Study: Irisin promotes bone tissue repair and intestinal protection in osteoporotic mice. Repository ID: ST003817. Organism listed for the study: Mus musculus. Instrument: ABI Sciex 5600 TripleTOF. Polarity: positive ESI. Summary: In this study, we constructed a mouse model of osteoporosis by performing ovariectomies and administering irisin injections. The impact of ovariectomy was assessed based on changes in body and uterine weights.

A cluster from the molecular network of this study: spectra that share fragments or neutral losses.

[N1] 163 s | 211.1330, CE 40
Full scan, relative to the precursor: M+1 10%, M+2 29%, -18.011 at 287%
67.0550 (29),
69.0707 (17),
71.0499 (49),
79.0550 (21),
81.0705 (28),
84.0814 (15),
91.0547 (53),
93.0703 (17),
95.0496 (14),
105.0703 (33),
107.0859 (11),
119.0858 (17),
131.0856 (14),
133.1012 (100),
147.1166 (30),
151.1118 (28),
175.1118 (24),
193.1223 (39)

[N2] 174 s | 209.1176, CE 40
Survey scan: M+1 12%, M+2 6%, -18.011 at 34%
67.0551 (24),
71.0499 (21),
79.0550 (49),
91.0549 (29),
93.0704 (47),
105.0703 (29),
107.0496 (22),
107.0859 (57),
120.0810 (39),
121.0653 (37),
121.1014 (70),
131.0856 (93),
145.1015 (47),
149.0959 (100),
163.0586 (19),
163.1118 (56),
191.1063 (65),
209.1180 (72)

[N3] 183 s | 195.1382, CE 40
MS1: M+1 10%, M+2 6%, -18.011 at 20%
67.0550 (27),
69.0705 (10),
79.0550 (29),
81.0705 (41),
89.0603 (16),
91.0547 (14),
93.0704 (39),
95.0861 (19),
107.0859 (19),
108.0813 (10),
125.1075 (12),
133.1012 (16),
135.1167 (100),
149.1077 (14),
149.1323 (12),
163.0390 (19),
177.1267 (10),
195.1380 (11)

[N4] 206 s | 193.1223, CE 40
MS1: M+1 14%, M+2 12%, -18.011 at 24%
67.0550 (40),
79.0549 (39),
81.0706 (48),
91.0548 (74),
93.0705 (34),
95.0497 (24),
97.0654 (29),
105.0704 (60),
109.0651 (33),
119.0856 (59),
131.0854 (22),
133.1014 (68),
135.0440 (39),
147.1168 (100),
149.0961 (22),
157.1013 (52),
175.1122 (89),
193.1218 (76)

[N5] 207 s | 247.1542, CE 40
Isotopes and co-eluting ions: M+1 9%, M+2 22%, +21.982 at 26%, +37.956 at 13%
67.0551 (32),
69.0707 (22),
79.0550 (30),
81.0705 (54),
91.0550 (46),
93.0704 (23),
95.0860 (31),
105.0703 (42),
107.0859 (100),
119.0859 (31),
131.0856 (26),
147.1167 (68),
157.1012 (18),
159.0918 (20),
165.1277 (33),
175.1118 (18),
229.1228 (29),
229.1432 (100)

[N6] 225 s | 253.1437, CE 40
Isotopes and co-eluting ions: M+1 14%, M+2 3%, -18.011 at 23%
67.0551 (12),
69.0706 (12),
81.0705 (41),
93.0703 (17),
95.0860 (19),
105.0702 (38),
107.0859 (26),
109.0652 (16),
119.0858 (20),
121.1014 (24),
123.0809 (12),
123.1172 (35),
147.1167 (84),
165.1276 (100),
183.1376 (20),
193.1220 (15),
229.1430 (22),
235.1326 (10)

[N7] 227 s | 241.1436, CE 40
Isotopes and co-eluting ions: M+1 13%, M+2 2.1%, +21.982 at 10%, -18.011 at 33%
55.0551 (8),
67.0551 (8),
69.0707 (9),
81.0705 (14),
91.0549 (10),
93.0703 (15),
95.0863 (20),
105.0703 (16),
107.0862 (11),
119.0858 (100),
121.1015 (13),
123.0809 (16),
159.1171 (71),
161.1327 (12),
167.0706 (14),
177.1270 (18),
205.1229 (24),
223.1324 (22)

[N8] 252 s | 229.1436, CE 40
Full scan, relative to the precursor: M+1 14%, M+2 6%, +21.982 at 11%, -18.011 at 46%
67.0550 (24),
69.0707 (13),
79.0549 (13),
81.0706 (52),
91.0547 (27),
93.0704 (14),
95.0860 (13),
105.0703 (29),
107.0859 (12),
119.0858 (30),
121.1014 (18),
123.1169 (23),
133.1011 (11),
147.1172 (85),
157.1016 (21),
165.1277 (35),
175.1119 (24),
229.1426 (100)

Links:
N5 vs N8: delta m/z 18.0106, +H2O
N6 vs N8: delta m/z 24.0000, +C2
N8 vs N4: delta m/z 36.0213, +H4O2
N7 vs N8: delta m/z 12.0000, +C
N1 vs N4: delta m/z 18.0107, +H2O
N2 vs N4: delta m/z 15.9953, +O
N3 vs N4: delta m/z 2.0159, +H2

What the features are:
N8: FA 12:2;O2, C12H20O4, [M+H]+ (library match). Compound class: fatty acid.
N5: Propagated from N8 (+H2O): C12H23O5+. Probably water added: a hydrated form, or a less dehydrated ion of the same compound; the site is not known.
N6: Fragment formulas: 165.1276 C11H17O+, 147.1167 C11H15+, 123.1172 C9H15+, 107.0859 C8H11+, 105.0702 C8H9+, 81.0705 C6H9+. Ion formula C14H21O4+; adduct and structure open. (p = 0.99)
N4: Ion formula C12H17O2+; adduct and structure open.
N7: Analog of Protolichesterinic acid (C=C1C(=O)OC(CCCCCCCCCCCCC)C1C(=O)O); mass difference -84.0939, -C6H12. (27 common, 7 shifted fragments) So [M+H]+ of C13H20O4. The formula is firmer than the structure.
N1: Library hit: Jasmonic acid; C12H18O3; [M+H]+; CCC=CCC1C(=O)CCC1CC(=O)O.
N2: Level 4: C12H17O3+.
N3: Ion formula C12H19O2+; adduct and structure open.
